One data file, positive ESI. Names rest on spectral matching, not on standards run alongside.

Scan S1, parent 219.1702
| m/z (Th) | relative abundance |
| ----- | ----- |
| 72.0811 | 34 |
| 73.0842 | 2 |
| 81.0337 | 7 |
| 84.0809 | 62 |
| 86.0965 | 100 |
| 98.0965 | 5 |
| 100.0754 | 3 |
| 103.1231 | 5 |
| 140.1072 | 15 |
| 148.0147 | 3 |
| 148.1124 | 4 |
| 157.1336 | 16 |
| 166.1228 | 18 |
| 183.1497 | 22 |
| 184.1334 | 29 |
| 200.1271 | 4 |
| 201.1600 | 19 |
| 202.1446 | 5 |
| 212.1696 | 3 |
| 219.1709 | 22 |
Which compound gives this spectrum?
The ion is C10H23N2O3+. Confidence 0.99. Retention time: 13 s.
Peaks: 72.0811 = C4H10N+ (C6H13NO3 lost) | 81.0337 = C5H5O+ (C5H18N2O2 lost) | 84.0809 = C5H10N+ (C5H13NO3 lost) | 86.0965 = C5H12N+ (C5H11NO3 lost) | 98.0965 = C6H12N+ (C4H11NO3 lost) | 103.1231 = C5H15N2+ (C5H8O3 lost) | 140.1072 = C8H14NO+ (C2H9NO2 lost) | 148.1124 = C10H14N+ (H9NO3 lost) | 157.1336 = C8H17N2O+ (C2H6O2 lost) | 166.1228 = C10H16NO+ (2 H2O + NH3 lost) | 183.1497 = C10H19N2O+ (2 H2O lost) | 184.1334 = C10H18NO2+ (H2O + NH3 lost) | 201.1600 = C10H21N2O2+ (H2O lost) | 202.1446 = C10H20NO3+ (NH3 lost) | 219.1709 = C10H23N2O3+ (precursor)

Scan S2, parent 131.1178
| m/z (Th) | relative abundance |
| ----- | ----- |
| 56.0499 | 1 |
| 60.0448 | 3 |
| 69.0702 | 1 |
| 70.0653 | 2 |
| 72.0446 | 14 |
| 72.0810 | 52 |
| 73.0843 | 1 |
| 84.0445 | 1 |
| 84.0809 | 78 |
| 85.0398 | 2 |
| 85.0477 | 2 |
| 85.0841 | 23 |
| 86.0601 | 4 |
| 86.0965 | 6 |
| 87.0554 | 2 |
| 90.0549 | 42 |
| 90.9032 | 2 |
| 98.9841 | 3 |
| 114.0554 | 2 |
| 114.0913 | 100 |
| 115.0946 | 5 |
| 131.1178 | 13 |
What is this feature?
The ion is C6H15N2O+. Possibly formed in the source. Confidence 0.90. Retention time: 17 s.
Peaks: 72.0446 = C3H6NO+ (C3H9N lost) | 72.0810 = C4H10N+ (C2H5NO lost) | 84.0809 = C5H10N+ (CH5NO lost) | 86.0601 = C4H8NO+ (C2H7N lost) | 86.0965 = C5H12N+ (CH3NO lost) | 114.0913 = C6H12NO+ (NH3 lost) | 131.1178 = C6H15N2O+ (precursor)

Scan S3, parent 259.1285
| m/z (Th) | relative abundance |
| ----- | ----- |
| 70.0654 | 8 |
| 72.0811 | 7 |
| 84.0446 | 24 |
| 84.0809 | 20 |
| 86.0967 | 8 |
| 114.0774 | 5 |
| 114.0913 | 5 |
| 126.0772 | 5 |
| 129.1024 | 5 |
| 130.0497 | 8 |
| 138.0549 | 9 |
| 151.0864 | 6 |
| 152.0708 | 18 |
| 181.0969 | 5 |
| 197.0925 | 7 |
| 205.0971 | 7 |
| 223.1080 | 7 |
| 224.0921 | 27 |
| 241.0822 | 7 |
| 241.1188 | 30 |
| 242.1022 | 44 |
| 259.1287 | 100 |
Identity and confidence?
Likely formula C11H18N2O5 ([M+H]+, ion C11H19N2O5+). Confidence 0.84. Retention time: 18 s.
Peaks: 70.0654 = C4H8N+ (C7H11NO5 lost) | 72.0811 = C4H10N+ (C7H9NO5 lost) | 84.0446 = C4H6NO+ (C7H13NO4 lost) | 84.0809 = C5H10N+ (C6H9NO5 lost) | 86.0967 = C5H12N+ (C6H7NO5 lost) | 114.0913 = C6H12NO+ (C5H7NO4 lost) | 129.1024 = C6H13N2O+ (C5H6O4 lost) | 130.0497 = C5H8NO3+ (C6H11NO2 lost) | 138.0549 = C7H8NO2+ (C4H11NO3 lost) | 151.0864 = C8H11N2O+ (C3H8O4 lost) | 152.0708 = C8H10NO2+ (C3H9NO3 lost) | 181.0969 = C9H13N2O2+ (C2H6O3 lost) | 197.0925 = C9H13N2O3+ (C2H6O2 lost) | 205.0971 = C11H13N2O2+ (3 H2O lost) | 223.1080 = C11H15N2O3+ (2 H2O lost) | 224.0921 = C11H14NO4+ (H2O + NH3 lost) | 241.1188 = C11H17N2O4+ (H2O lost) | 242.1022 = C11H16NO5+ (NH3 lost) | 259.1287 = C11H19N2O5+ (precursor)

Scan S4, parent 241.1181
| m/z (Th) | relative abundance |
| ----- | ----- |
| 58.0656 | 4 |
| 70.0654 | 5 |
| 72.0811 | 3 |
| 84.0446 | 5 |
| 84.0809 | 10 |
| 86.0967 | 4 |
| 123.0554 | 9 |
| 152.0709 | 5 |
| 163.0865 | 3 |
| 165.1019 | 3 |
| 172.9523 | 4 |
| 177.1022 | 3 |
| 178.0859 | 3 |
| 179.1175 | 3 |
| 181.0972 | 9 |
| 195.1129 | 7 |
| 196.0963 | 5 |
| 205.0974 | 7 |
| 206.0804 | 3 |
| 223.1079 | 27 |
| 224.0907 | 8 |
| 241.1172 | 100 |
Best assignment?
The ion is C11H17N2O4+. Confidence 0.99. Retention time: 20 s.
Peaks: 58.0656 = C3H8N+ (C8H9NO4 lost) | 70.0654 = C4H8N+ (C7H9NO4 lost) | 72.0811 = C4H10N+ (C7H7NO4 lost) | 84.0446 = C4H6NO+ (C7H11NO3 lost) | 84.0809 = C5H10N+ (C6H7NO4 lost) | 86.0967 = C5H12N+ (C6H5NO4 lost) | 123.0554 = C6H7N2O+ (C5H10O3 lost) | 152.0709 = C8H10NO2+ (C3H7NO2 lost) | 163.0865 = C9H11N2O+ (C2H6O3 lost) | 165.1019 = C9H13N2O+ (C2H4O3 lost) | 177.1022 = C10H13N2O+ (CH2O2 + H2O lost) | 178.0859 = C10H12NO2+ (CH5NO2 lost) | 179.1175 = C10H15N2O+ (CH2O3 lost) | 181.0972 = C9H13N2O2+ (C2H4O2 lost) | 195.1129 = C10H15N2O2+ (CH2O2 lost) | 196.0963 = C10H14NO3+ (CH3NO lost) | 205.0974 = C11H13N2O2+ (2 H2O lost) | 206.0804 = C11H12NO3+ (H2O + NH3 lost) | 223.1079 = C11H15N2O3+ (H2O lost) | 241.1172 = C11H17N2O4+ (precursor)

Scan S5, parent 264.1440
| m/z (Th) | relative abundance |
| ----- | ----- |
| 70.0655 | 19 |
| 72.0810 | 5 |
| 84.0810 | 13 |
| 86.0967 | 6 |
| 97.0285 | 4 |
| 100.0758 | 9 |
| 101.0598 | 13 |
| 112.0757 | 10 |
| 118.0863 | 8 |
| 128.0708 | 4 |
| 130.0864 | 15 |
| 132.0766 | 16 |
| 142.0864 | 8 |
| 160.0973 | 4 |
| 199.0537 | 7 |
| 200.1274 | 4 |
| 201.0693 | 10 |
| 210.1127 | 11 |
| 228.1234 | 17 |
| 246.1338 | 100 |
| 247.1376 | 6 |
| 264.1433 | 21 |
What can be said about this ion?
Likely formula C11H21NO6 ([M+H]+, ion C11H22NO6+). Confidence 0.96. Retention time: 20 s.
Peaks: 70.0655 = C4H8N+ (C7H14O6 lost) | 72.0810 = C4H10N+ (C7H12O6 lost) | 84.0810 = C5H10N+ (C6H12O6 lost) | 86.0967 = C5H12N+ (C6H10O6 lost) | 97.0285 = C5H5O2+ (C6H17NO4 lost) | 100.0758 = C5H10NO+ (C6H12O5 lost) | 101.0598 = C5H9O2+ (C6H13NO4 lost) | 112.0757 = C6H10NO+ (C5H12O5 lost) | 118.0863 = C5H12NO2+ (C6H10O4 lost) | 128.0708 = C6H10NO2+ (C5H12O4 lost) | 130.0864 = C6H12NO2+ (C5H10O4 lost) | 142.0864 = C7H12NO2+ (C4H10O4 lost) | 160.0973 = C7H14NO3+ (C4H8O3 lost) | 200.1274 = C10H18NO3+ (CH2O2 + H2O lost) | 210.1127 = C11H16NO3+ (3 H2O lost) | 228.1234 = C11H18NO4+ (2 H2O lost) | 246.1338 = C11H20NO5+ (H2O lost) | 264.1433 = C11H22NO6+ (precursor)

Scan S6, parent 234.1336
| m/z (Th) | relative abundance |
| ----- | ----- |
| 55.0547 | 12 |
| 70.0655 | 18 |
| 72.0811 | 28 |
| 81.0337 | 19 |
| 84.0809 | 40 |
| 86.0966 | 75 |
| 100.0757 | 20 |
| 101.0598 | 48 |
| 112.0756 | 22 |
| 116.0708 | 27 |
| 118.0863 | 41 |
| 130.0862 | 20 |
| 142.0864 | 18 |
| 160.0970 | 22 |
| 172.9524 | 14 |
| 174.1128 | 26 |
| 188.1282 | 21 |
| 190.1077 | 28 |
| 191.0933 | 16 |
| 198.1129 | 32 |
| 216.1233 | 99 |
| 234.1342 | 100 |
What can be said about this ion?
Likely formula C10H19NO5 ([M+H]+, ion C10H20NO5+). Confidence 0.93. Retention time: 21 s.
Peaks: 55.0547 = C4H7+ (C6H13NO5 lost) | 70.0655 = C4H8N+ (C6H12O5 lost) | 72.0811 = C4H10N+ (C6H10O5 lost) | 81.0337 = C5H5O+ (C5H15NO4 lost) | 84.0809 = C5H10N+ (C5H10O5 lost) | 86.0966 = C5H12N+ (C5H8O5 lost) | 100.0757 = C5H10NO+ (C5H10O4 lost) | 101.0598 = C5H9O2+ (C5H11NO3 lost) | 112.0756 = C6H10NO+ (C4H10O4 lost) | 116.0708 = C5H10NO2+ (C5H10O3 lost) | 118.0863 = C5H12NO2+ (C5H8O3 lost) | 130.0862 = C6H12NO2+ (C4H8O3 lost) | 142.0864 = C7H12NO2+ (C3H8O3 lost) | 160.0970 = C7H14NO3+ (C3H6O2 lost) | 174.1128 = C8H16NO3+ (C2H4O2 lost) | 188.1282 = C9H18NO3+ (CH2O2 lost) | 190.1077 = C8H16NO4+ (C2H4O lost) | 198.1129 = C10H16NO3+ (2 H2O lost) | 216.1233 = C10H18NO4+ (H2O lost) | 234.1342 = C10H20NO5+ (precursor)

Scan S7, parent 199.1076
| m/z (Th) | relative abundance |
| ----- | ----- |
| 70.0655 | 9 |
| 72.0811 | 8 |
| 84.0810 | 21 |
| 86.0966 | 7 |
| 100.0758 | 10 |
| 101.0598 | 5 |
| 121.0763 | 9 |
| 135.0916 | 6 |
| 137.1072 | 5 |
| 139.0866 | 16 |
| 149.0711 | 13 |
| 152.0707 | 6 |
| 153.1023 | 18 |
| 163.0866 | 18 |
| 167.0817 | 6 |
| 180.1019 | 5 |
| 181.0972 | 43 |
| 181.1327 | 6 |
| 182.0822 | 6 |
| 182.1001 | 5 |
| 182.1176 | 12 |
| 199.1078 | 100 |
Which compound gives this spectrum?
The ion is C9H15N2O3+. Confidence 0.98. Retention time: 21 s.
Peaks: 70.0655 = C4H8N+ (C5H7NO3 lost) | 72.0811 = C4H10N+ (C5H5NO3 lost) | 84.0810 = C5H10N+ (C4H5NO3 lost) | 86.0966 = C5H12N+ (C4H3NO3 lost) | 100.0758 = C5H10NO+ (C4H5NO2 lost) | 101.0598 = C5H9O2+ (C4H6N2O lost) | 121.0763 = C7H9N2+ (C2H6O3 lost) | 135.0916 = C8H11N2+ (CH2O2 + H2O lost) | 137.1072 = C8H13N2+ (CH2O3 lost) | 139.0866 = C7H11N2O+ (C2H4O2 lost) | 149.0711 = C8H9N2O+ (CH6O2 lost) | 152.0707 = C8H10NO2+ (CH5NO lost) | 153.1023 = C8H13N2O+ (CH2O2 lost) | 163.0866 = C9H11N2O+ (2 H2O lost) | 167.0817 = C8H11N2O2+ (CH4O lost) | 181.0972 = C9H13N2O2+ (H2O lost) | 182.0822 = C9H12NO3+ (NH3 lost) | 199.1078 = C9H15N2O3+ (precursor)

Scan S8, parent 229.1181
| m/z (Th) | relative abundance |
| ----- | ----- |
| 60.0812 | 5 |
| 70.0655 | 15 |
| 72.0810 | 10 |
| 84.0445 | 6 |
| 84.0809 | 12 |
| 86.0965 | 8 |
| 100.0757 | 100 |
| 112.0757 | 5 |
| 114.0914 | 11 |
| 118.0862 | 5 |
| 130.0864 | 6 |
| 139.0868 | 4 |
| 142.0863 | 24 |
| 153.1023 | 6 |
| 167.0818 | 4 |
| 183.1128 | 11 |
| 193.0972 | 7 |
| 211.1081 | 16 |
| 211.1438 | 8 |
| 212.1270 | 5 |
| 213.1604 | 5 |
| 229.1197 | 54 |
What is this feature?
The ion is C10H17N2O4+. Confidence 1.00. Retention time: 22 s.
Peaks: 60.0812 = C3H10N+ (C7H7NO4 lost) | 70.0655 = C4H8N+ (C6H9NO4 lost) | 72.0810 = C4H10N+ (C6H7NO4 lost) | 84.0445 = C4H6NO+ (C6H11NO3 lost) | 84.0809 = C5H10N+ (C5H7NO4 lost) | 86.0965 = C5H12N+ (C5H5NO4 lost) | 100.0757 = C5H10NO+ (C5H7NO3 lost) | 112.0757 = C6H10NO+ (C4H7NO3 lost) | 114.0914 = C6H12NO+ (C4H5NO3 lost) | 118.0862 = C5H12NO2+ (C5H5NO2 lost) | 130.0864 = C6H12NO2+ (C4H5NO2 lost) | 139.0868 = C7H11N2O+ (C3H6O3 lost) | 142.0863 = C7H12NO2+ (C3H5NO2 lost) | 153.1023 = C8H13N2O+ (C2H4O3 lost) | 167.0818 = C8H11N2O2+ (C2H6O2 lost) | 183.1128 = C9H15N2O2+ (CH2O2 lost) | 193.0972 = C10H13N2O2+ (2 H2O lost) | 211.1081 = C10H15N2O3+ (H2O lost) | 229.1197 = C10H17N2O4+ (precursor)

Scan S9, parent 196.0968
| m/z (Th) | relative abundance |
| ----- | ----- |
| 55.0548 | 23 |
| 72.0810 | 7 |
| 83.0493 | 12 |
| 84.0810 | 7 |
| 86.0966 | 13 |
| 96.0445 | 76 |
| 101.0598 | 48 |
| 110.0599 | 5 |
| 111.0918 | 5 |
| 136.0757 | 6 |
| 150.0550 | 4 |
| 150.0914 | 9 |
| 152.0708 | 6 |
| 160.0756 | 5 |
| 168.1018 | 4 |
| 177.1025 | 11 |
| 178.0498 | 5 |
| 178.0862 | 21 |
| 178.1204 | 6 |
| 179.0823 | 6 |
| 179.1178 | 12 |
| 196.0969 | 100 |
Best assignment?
The ion is C10H14NO3+. Confidence 1.00. Retention time: 23 s.
Peaks: 55.0548 = C4H7+ (C6H7NO3 lost) | 72.0810 = C4H10N+ (C6H4O3 lost) | 83.0493 = C5H7O+ (C5H7NO2 lost) | 84.0810 = C5H10N+ (C5H4O3 lost) | 96.0445 = C5H6NO+ (C5H8O2 lost) | 101.0598 = C5H9O2+ (C5H5NO lost) | 110.0599 = C6H8NO+ (C4H6O2 lost) | 136.0757 = C8H10NO+ (C2H4O2 lost) | 150.0550 = C8H8NO2+ (C2H6O lost) | 150.0914 = C9H12NO+ (CH2O2 lost) | 152.0708 = C8H10NO2+ (C2H4O lost) | 160.0756 = C10H10NO+ (2 H2O lost) | 168.1018 = C9H14NO2+ (CO lost) | 178.0862 = C10H12NO2+ (H2O lost) | 196.0969 = C10H14NO3+ (precursor)

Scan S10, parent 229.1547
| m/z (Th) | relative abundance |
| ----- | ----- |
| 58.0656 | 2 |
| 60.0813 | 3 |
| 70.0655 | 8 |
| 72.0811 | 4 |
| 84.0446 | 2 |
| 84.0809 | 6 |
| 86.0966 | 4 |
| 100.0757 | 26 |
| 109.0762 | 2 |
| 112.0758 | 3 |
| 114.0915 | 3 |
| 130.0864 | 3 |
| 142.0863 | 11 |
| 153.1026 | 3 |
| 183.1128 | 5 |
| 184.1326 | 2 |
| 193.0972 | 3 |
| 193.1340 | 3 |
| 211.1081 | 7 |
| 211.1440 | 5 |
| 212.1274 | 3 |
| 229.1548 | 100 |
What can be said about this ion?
The ion is C11H21N2O3+. Confidence 0.99. Retention time: 23 s.
Peaks: 58.0656 = C3H8N+ (C8H13NO3 lost) | 60.0813 = C3H10N+ (C8H11NO3 lost) | 70.0655 = C4H8N+ (C7H13NO3 lost) | 72.0811 = C4H10N+ (C7H11NO3 lost) | 84.0446 = C4H6NO+ (C7H15NO2 lost) | 84.0809 = C5H10N+ (C6H11NO3 lost) | 86.0966 = C5H12N+ (C6H9NO3 lost) | 100.0757 = C5H10NO+ (C6H11NO2 lost) | 109.0762 = C6H9N2+ (C5H12O3 lost) | 112.0758 = C6H10NO+ (C5H11NO2 lost) | 114.0915 = C6H12NO+ (C5H9NO2 lost) | 130.0864 = C6H12NO2+ (C5H9NO lost) | 142.0863 = C7H12NO2+ (C4H9NO lost) | 153.1026 = C8H13N2O+ (C3H8O2 lost) | 183.1128 = C9H15N2O2+ (C2H6O lost) | 184.1326 = C10H18NO2+ (CH3NO lost) | 193.1340 = C11H17N2O+ (2 H2O lost) | 211.1440 = C11H19N2O2+ (H2O lost) | 212.1274 = C11H18NO3+ (NH3 lost) | 229.1548 = C11H21N2O3+ (precursor)

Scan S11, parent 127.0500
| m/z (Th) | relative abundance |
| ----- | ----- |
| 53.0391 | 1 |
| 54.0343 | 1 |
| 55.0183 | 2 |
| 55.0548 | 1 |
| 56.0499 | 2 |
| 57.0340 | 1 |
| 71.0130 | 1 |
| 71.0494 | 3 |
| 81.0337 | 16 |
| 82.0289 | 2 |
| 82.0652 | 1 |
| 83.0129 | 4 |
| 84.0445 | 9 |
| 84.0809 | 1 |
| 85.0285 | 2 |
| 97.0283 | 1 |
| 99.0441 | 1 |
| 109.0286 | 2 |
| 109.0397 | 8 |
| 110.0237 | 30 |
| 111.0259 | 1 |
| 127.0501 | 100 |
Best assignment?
C5H6N2O2, [M+H]+: Thymine or an isomer (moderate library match). Oc1ncc(C)c(O)n1. Belongs to Organoheterocyclic compounds > Diazines. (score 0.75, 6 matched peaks). Retention time: 24 s.
Peaks: 54.0343 = C3H4N+ (C2H3NO2 lost) | 56.0499 = C3H6N+ (C2HNO2 lost) | 82.0289 = C4H4NO+ (CH3NO lost) | 84.0445 = C4H6NO+ (HNCO lost) | 109.0397 = C5H5N2O+ (H2O lost) | 110.0237 = C5H4NO2+ (NH3 lost) | 127.0501 = C5H7N2O2+ (precursor)

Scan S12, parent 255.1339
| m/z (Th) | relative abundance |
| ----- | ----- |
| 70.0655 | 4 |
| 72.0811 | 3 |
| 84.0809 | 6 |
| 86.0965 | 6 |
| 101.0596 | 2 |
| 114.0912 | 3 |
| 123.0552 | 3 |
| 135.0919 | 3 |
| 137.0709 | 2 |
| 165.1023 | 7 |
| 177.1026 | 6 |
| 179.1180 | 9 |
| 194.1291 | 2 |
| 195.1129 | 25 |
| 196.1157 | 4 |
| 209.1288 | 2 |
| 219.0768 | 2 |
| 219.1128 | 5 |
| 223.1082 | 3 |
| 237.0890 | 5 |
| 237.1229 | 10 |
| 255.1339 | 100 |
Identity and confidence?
Likely formula C12H18N2O4 ([M+H]+, ion C12H19N2O4+). Confidence 0.84. Retention time: 24 s.
Peaks: 70.0655 = C4H8N+ (C8H11NO4 lost) | 72.0811 = C4H10N+ (C8H9NO4 lost) | 84.0809 = C5H10N+ (C7H9NO4 lost) | 86.0965 = C5H12N+ (C7H7NO4 lost) | 101.0596 = C5H9O2+ (C7H10N2O2 lost) | 114.0912 = C6H12NO+ (C6H7NO3 lost) | 123.0552 = C6H7N2O+ (C6H12O3 lost) | 135.0919 = C8H11N2+ (C4H8O4 lost) | 137.0709 = C7H9N2O+ (C5H10O3 lost) | 165.1023 = C9H13N2O+ (C3H6O3 lost) | 177.1026 = C10H13N2O+ (C2H6O3 lost) | 179.1180 = C10H15N2O+ (C2H4O3 lost) | 195.1129 = C10H15N2O2+ (C2H4O2 lost) | 209.1288 = C11H17N2O2+ (CH2O2 lost) | 219.1128 = C12H15N2O2+ (2 H2O lost) | 223.1082 = C11H15N2O3+ (CH4O lost) | 237.1229 = C12H17N2O3+ (H2O lost) | 255.1339 = C12H19N2O4+ (precursor)

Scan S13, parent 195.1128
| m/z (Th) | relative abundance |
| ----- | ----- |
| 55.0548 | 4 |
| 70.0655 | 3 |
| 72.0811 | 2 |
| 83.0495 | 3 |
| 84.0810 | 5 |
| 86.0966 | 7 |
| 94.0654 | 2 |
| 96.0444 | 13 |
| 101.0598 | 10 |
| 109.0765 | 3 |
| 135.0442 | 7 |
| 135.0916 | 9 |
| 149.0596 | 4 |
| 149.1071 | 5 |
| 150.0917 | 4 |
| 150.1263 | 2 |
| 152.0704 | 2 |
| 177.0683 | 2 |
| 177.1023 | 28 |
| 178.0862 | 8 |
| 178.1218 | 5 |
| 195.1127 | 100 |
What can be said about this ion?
The ion is C10H15N2O2+. Confidence 0.99. Retention time: 25 s.
Peaks: 55.0548 = C4H7+ (C6H8N2O2 lost) | 70.0655 = C4H8N+ (C6H7NO2 lost) | 72.0811 = C4H10N+ (C6H5NO2 lost) | 83.0495 = C5H7O+ (C5H8N2O lost) | 84.0810 = C5H10N+ (C5H5NO2 lost) | 86.0966 = C5H12N+ (C5H3NO2 lost) | 94.0654 = C6H8N+ (C4H7NO2 lost) | 96.0444 = C5H6NO+ (C5H9NO lost) | 101.0598 = C5H9O2+ (C5H6N2 lost) | 109.0765 = C6H9N2+ (C4H6O2 lost) | 135.0442 = C8H7O2+ (C2H8N2 lost) | 135.0916 = C8H11N2+ (C2H4O2 lost) | 149.0596 = C9H9O2+ (CH6N2 lost) | 149.1071 = C9H13N2+ (CH2O2 lost) | 150.0917 = C9H12NO+ (CH3NO lost) | 152.0704 = C8H10NO2+ (C2H5N lost) | 177.1023 = C10H13N2O+ (H2O lost) | 178.0862 = C10H12NO2+ (NH3 lost) | 195.1127 = C10H15N2O2+ (precursor)

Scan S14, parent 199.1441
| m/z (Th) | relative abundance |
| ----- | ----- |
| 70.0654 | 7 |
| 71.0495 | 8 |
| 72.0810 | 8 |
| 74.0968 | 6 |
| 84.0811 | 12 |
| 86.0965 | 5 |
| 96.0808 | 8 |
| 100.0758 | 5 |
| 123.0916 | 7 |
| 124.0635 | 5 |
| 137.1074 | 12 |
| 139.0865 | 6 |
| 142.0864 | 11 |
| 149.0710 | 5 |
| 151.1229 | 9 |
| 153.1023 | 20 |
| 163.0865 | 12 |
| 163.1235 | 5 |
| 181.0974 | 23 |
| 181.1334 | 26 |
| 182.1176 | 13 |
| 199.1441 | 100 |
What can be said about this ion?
The ion is C10H19N2O2+. Confidence 0.97. Retention time: 25 s.
Peaks: 70.0654 = C4H8N+ (C6H11NO2 lost) | 71.0495 = C4H7O+ (C6H12N2O lost) | 72.0810 = C4H10N+ (C6H9NO2 lost) | 74.0968 = C4H12N+ (C6H7NO2 lost) | 84.0811 = C5H10N+ (C5H9NO2 lost) | 86.0965 = C5H12N+ (C5H7NO2 lost) | 96.0808 = C6H10N+ (C4H9NO2 lost) | 100.0758 = C5H10NO+ (C5H9NO lost) | 123.0916 = C7H11N2+ (C3H8O2 lost) | 124.0635 = C6H8N2O+• | 137.1074 = C8H13N2+ (C2H6O2 lost) | 139.0865 = C7H11N2O+ (C3H8O lost) | 142.0864 = C7H12NO2+ (C3H7N lost) | 151.1229 = C9H15N2+ (CH4O2 lost) | 153.1023 = C8H13N2O+ (C2H6O lost) | 163.1235 = C10H15N2+ (2 H2O lost) | 181.1334 = C10H17N2O+ (H2O lost) | 182.1176 = C10H16NO2+ (NH3 lost) | 199.1441 = C10H19N2O2+ (precursor)

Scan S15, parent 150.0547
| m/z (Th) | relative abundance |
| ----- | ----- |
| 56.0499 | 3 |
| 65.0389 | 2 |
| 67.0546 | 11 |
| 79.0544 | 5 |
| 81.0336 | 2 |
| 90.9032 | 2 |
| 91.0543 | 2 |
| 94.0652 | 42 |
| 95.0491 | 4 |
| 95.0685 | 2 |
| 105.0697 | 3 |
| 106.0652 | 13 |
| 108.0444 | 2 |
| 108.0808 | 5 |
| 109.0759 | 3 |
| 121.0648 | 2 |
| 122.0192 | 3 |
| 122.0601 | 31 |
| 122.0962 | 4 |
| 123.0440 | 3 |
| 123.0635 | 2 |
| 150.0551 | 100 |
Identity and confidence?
The ion is C8H8NO2+. Likely class: Pyridines and derivatives. Confidence 1.00. Retention time: 25 s.
Peaks: 65.0389 = C5H5+ (C3H3NO2 lost) | 67.0546 = C5H7+ (C3HNO2 lost) | 79.0544 = C6H7+ (C2HNO2 lost) | 81.0336 = C5H5O+ (C3H3NO lost) | 91.0543 = C7H7+ (CHNO2 lost) | 94.0652 = C6H8N+ (C2O2 lost) | 95.0491 = C6H7O+ (C2HNO lost) | 106.0652 = C7H8N+ (CO2 lost) | 108.0444 = C6H6NO+ (C2H2O lost) | 122.0601 = C7H8NO+ (CO lost) | 123.0440 = C7H7O2+ (HCN lost) | 150.0551 = C8H8NO2+ (precursor)

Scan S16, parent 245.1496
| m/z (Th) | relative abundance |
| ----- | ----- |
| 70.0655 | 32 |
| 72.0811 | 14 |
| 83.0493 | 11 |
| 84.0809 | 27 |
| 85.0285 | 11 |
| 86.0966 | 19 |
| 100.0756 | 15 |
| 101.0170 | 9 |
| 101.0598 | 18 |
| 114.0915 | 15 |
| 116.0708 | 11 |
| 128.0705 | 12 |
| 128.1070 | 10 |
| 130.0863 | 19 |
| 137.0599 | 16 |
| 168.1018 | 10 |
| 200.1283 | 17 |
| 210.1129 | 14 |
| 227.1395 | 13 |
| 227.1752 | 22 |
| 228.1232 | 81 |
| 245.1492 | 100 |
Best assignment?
The ion is C11H21N2O4+. Confidence 0.98. Retention time: 25 s.
Peaks: 70.0655 = C4H8N+ (C7H13NO4 lost) | 72.0811 = C4H10N+ (C7H11NO4 lost) | 83.0493 = C5H7O+ (C6H14N2O3 lost) | 84.0809 = C5H10N+ (C6H11NO4 lost) | 85.0285 = C4H5O2+ (C7H16N2O2 lost) | 86.0966 = C5H12N+ (C6H9NO4 lost) | 100.0756 = C5H10NO+ (C6H11NO3 lost) | 101.0598 = C5H9O2+ (C6H12N2O2 lost) | 114.0915 = C6H12NO+ (C5H9NO3 lost) | 116.0708 = C5H10NO2+ (C6H11NO2 lost) | 128.0705 = C6H10NO2+ (C5H11NO2 lost) | 128.1070 = C7H14NO+ (C4H7NO3 lost) | 130.0863 = C6H12NO2+ (C5H9NO2 lost) | 137.0599 = C8H9O2+ (C3H12N2O2 lost) | 168.1018 = C9H14NO2+ (C2H7NO2 lost) | 200.1283 = C10H18NO3+ (CH3NO lost) | 210.1129 = C11H16NO3+ (H2O + NH3 lost) | 227.1395 = C11H19N2O3+ (H2O lost) | 228.1232 = C11H18NO4+ (NH3 lost) | 245.1492 = C11H21N2O4+ (precursor)

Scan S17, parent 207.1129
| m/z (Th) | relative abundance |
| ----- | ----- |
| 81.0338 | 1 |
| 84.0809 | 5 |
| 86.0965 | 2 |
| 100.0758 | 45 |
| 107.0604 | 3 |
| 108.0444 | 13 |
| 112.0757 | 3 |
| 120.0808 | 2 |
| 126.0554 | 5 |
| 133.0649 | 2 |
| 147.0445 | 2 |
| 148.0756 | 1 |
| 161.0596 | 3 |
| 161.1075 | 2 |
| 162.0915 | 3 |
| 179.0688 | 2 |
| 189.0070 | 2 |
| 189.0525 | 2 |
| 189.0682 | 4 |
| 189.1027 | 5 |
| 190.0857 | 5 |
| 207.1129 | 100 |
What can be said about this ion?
The ion is C11H15N2O2+. Confidence 1.00. Retention time: 26 s.
Peaks: 84.0809 = C5H10N+ (C6H5NO2 lost) | 86.0965 = C5H12N+ (C6H3NO2 lost) | 100.0758 = C5H10NO+ (C6H5NO lost) | 107.0604 = C6H7N2+ (C5H8O2 lost) | 108.0444 = C6H6NO+ (C5H9NO lost) | 112.0757 = C6H10NO+ (C5H5NO lost) | 120.0808 = C8H10N+ (C3H5NO2 lost) | 126.0554 = C6H8NO2+ (C5H7N lost) | 133.0649 = C9H9O+ (C2H6N2O lost) | 147.0445 = C9H7O2+ (C2H8N2 lost) | 161.0596 = C10H9O2+ (CH6N2 lost) | 161.1075 = C10H13N2+ (CH2O2 lost) | 162.0915 = C10H12NO+ (CH3NO lost) | 189.1027 = C11H13N2O+ (H2O lost) | 190.0857 = C11H12NO2+ (NH3 lost) | 207.1129 = C11H15N2O2+ (precursor)

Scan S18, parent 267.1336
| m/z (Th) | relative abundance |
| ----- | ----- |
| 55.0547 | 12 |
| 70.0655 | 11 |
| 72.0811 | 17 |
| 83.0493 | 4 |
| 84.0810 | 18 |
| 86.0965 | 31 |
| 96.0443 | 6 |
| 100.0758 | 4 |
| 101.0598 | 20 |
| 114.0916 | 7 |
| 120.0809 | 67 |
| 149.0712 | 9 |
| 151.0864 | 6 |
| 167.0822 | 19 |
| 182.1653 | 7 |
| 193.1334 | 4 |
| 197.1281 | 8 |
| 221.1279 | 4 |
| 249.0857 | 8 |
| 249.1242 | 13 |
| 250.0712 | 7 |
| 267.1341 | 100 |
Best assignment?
Likely formula C13H18N2O4 ([M+H]+, ion C13H19N2O4+). Confidence 0.83. Retention time: 26 s.
Peaks: 55.0547 = C4H7+ | 70.0655 = C4H8N+ (C9H11NO4 lost) | 72.0811 = C4H10N+ (C9H9NO4 lost) | 83.0493 = C5H7O+ (C8H12N2O3 lost) | 84.0810 = C5H10N+ (C8H9NO4 lost) | 86.0965 = C5H12N+ (C8H7NO4 lost) | 96.0443 = C5H6NO+ (C8H13NO3 lost) | 100.0758 = C5H10NO+ (C8H9NO3 lost) | 101.0598 = C5H9O2+ (C8H10N2O2 lost) | 114.0916 = C6H12NO+ (C7H7NO3 lost) | 120.0809 = C8H10N+ (C5H9NO4 lost) | 149.0712 = C8H9N2O+ (C5H10O3 lost) | 151.0864 = C8H11N2O+ (C5H8O3 lost) | 167.0822 = C8H11N2O2+ (C5H8O2 lost) | 193.1334 = C11H17N2O+ (C2H2O3 lost) | 197.1281 = C10H17N2O2+ (C3H2O2 lost) | 221.1279 = C12H17N2O2+ (CH2O2 lost) | 249.1242 = C13H17N2O3+ (H2O lost) | 267.1341 = C13H19N2O4+ (precursor)

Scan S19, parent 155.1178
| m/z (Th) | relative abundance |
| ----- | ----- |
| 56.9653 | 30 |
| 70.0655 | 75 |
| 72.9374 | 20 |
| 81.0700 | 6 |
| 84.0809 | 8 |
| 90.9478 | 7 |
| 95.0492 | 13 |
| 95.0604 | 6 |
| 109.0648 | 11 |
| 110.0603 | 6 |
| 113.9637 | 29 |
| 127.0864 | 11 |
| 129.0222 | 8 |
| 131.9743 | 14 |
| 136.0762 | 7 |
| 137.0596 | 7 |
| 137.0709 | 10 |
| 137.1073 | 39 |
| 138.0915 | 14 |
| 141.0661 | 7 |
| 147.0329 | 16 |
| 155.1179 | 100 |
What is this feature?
The ion is C8H15N2O+. Confidence 0.99. Retention time: 27 s.
Peaks: 70.0655 = C4H8N+ (C4H7NO lost) | 81.0700 = C6H9+ (C2H6N2O lost) | 84.0809 = C5H10N+ (C3H5NO lost) | 95.0492 = C6H7O+ (C2H8N2 lost) | 95.0604 = C5H7N2+ (C3H8O lost) | 109.0648 = C7H9O+ (CH6N2 lost) | 110.0603 = C6H8NO+ (C2H7N lost) | 127.0864 = C6H11N2O+ (C2H4 lost) | 137.1073 = C8H13N2+ (H2O lost) | 138.0915 = C8H12NO+ (NH3 lost) | 155.1179 = C8H15N2O+ (precursor)

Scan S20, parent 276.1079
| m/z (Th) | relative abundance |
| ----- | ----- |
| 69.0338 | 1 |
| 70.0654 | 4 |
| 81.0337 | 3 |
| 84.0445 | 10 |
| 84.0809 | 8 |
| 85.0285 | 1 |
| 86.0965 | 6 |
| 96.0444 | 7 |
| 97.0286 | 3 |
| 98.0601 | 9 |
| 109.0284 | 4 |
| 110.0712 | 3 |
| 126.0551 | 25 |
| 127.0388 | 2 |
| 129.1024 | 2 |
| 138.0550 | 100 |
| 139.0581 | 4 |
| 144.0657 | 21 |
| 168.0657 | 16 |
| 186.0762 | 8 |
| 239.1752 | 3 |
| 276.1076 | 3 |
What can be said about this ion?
The ion is C11H18NO7+. Likely class: Organooxygen compounds. Confidence 1.00. Retention time: 28 s.
Peaks: 70.0654 = C4H8N+ | 84.0445 = C4H6NO+ (C7H12O6 lost) | 84.0809 = C5H10N+ (C6H8O7 lost) | 86.0965 = C5H12N+ (C6H6O7 lost) | 96.0444 = C5H6NO+ (C6H12O6 lost) | 98.0601 = C5H8NO+ (C6H10O6 lost) | 126.0551 = C6H8NO2+ (C5H10O5 lost) | 138.0550 = C7H8NO2+ (C4H10O5 lost) | 144.0657 = C6H10NO3+ (C5H8O4 lost) | 168.0657 = C8H10NO3+ (C3H8O4 lost) | 186.0762 = C8H12NO4+ (C3H6O3 lost) | 276.1076 = C11H18NO7+ (precursor)

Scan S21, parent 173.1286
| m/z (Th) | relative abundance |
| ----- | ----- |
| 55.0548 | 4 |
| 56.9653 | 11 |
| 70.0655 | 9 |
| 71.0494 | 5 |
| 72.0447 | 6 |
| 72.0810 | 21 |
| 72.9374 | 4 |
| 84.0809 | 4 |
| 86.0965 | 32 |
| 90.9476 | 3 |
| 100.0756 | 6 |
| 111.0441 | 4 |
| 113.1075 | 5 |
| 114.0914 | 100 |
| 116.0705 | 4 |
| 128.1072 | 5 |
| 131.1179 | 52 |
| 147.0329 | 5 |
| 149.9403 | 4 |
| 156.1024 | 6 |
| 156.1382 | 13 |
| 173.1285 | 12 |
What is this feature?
Likely formula C8H16N2O2 ([M+H]+, ion C8H17N2O2+). Likely class: Carboxylic acids and derivatives. Confidence 0.96. Retention time: 29 s.
Structure candidates for C8H16N2O2 [M+H]+, most likely first: N-(4-acetamidobutyl)acetamide, CC(=O)NCCCCNC(C)=O (0.30) | N-(5-formamidopentyl)acetamide, CC(=O)NCCCCCNC=O (in silico) (0.03) | something else (0.67)
Peaks: 70.0655 = C4H8N+ (C4H9NO2 lost) | 71.0494 = C4H7O+ (C4H10N2O lost) | 72.0447 = C3H6NO+ (C5H11NO lost) | 72.0810 = C4H10N+ (C4H7NO2 lost) | 84.0809 = C5H10N+ (C3H7NO2 lost) | 86.0965 = C5H12N+ (C3H5NO2 lost) | 100.0756 = C5H10NO+ (C3H7NO lost) | 113.1075 = C6H13N2+ (C2H4O2 lost) | 114.0914 = C6H12NO+ (C2H5NO lost) | 116.0705 = C5H10NO2+ (C3H7N lost) | 128.1072 = C7H14NO+ (CH3NO lost) | 131.1179 = C6H15N2O+ (C2H2O lost) | 156.1024 = C8H14NO2+ (NH3 lost) | 173.1285 = C8H17N2O2+ (precursor)

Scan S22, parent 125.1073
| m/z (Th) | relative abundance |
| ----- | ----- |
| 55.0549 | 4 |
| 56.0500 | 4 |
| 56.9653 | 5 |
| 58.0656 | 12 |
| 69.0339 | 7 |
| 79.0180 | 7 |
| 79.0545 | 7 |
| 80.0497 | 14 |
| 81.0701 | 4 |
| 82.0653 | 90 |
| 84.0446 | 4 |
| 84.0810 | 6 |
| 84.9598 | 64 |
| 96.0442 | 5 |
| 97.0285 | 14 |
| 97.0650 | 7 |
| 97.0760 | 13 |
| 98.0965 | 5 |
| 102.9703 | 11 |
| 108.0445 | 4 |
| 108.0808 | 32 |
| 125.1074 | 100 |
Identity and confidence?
The ion is C7H13N2+. Confidence 0.94. Retention time: 35 s.
Peaks: 55.0549 = C4H7+ (C3H6N2 lost) | 56.0500 = C3H6N+ (C4H7N lost) | 58.0656 = C3H8N+ (C4H5N lost) | 79.0545 = C6H7+ (CH6N2 lost) | 80.0497 = C5H6N+ (C2H7N lost) | 81.0701 = C6H9+ (CH4N2 lost) | 82.0653 = C5H8N+ (C2H5N lost) | 84.0810 = C5H10N+ (C2H3N lost) | 97.0760 = C5H9N2+ (C2H4 lost) | 98.0965 = C6H12N+ (HCN lost) | 108.0808 = C7H10N+ (NH3 lost) | 125.1074 = C7H13N2+ (precursor)

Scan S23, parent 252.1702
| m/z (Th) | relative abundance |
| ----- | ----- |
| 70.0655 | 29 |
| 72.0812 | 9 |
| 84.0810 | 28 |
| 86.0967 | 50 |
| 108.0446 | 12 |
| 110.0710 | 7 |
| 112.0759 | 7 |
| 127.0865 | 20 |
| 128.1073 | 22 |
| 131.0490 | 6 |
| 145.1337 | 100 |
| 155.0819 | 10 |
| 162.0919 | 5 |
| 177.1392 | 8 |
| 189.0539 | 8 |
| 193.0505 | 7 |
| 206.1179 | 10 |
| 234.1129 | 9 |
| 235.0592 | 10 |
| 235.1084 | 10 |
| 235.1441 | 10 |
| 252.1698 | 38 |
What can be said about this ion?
Tentative composition C13H22N3O2+. Confidence 0.57. Retention time: 36 s.
Peaks: 70.0655 = C4H8N+ (C9H14N2O2 lost) | 72.0812 = C4H10N+ (C9H12N2O2 lost) | 84.0810 = C5H10N+ (C8H12N2O2 lost) | 86.0967 = C5H12N+ (C8H10N2O2 lost) | 108.0446 = C6H6NO+ (C7H16N2O lost) | 110.0710 = C5H8N3+ (C8H14O2 lost) | 112.0759 = C6H10NO+ (C7H12N2O lost) | 127.0865 = C6H11N2O+ (C7H11NO lost) | 128.1073 = C7H14NO+ (C6H8N2O lost) | 131.0490 = C9H7O+ (C4H15N3O lost) | 145.1337 = C7H17N2O+ (C6H5NO lost) | 155.0819 = C7H11N2O2+ (C6H11N lost) | 162.0919 = C10H12NO+ (C3H10N2O lost) | 177.1392 = C11H17N2+ (C2H5NO2 lost) | 206.1179 = C12H16NO2+ (CH6N2 lost) | 235.1441 = C13H19N2O2+ (NH3 lost) | 252.1698 = C13H22N3O2+ (precursor)

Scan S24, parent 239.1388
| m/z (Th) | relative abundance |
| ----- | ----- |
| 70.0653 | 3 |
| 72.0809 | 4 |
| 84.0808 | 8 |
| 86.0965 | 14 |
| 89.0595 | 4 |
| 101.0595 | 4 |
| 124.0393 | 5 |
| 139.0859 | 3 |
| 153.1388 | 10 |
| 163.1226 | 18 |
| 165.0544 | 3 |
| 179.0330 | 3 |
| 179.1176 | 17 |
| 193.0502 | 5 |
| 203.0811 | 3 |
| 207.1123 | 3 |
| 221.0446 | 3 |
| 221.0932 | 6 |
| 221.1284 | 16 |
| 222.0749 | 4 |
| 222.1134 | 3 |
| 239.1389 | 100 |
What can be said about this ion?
Likely formula C12H18N2O3 ([M+H]+, ion C12H19N2O3+). Confidence 0.72. Retention time: 37 s.
Peaks: 70.0653 = C4H8N+ (C8H11NO3 lost) | 72.0809 = C4H10N+ (C8H9NO3 lost) | 84.0808 = C5H10N+ (C7H9NO3 lost) | 86.0965 = C5H12N+ (C7H7NO3 lost) | 101.0595 = C5H9O2+ (C7H10N2O lost) | 124.0393 = C6H6NO2+ (C6H13NO lost) | 139.0859 = C7H11N2O+ (C5H8O2 lost) | 153.1388 = C9H17N2+ (C3H2O3 lost) | 163.1226 = C10H15N2+ (C2H4O3 lost) | 165.0544 = C9H9O3+ (C3H10N2 lost) | 179.1176 = C10H15N2O+ (C2H4O2 lost) | 207.1123 = C11H15N2O2+ (CH4O lost) | 221.1284 = C12H17N2O2+ (H2O lost) | 222.1134 = C12H16NO3+ (NH3 lost) | 239.1389 = C12H19N2O3+ (precursor)

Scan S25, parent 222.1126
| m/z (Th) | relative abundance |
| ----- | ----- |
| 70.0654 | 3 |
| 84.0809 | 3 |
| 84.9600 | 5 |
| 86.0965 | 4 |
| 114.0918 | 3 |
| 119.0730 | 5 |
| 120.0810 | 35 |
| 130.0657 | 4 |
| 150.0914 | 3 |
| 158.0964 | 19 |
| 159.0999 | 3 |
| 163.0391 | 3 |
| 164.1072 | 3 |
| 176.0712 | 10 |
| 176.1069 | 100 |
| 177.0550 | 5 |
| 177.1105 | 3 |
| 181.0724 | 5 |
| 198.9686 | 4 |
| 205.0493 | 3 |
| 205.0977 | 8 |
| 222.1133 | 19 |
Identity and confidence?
The ion is C12H16NO3+. Confidence 1.00. Retention time: 39 s.
Peaks: 86.0965 = C5H12N+ (C7H4O3 lost) | 120.0810 = C8H10N+ (C4H6O3 lost) | 158.0964 = C11H12N+ (CH2O2 + H2O lost) | 176.0712 = C10H10NO2+ (C2H6O lost) | 176.1069 = C11H14NO+ (CH2O2 lost) | 177.0550 = C10H9O3+ (C2H7N lost) | 222.1133 = C12H16NO3+ (precursor)

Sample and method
Organism or sample type: Homo sapiens
Mass spectrometer: Q Exactive
Study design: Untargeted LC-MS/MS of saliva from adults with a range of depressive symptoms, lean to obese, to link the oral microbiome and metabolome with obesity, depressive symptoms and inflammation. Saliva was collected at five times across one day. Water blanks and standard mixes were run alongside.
Extract: 80% methanol
Time: waking
Material: saliva
Data set: SEED - Saliva Dataset
Repository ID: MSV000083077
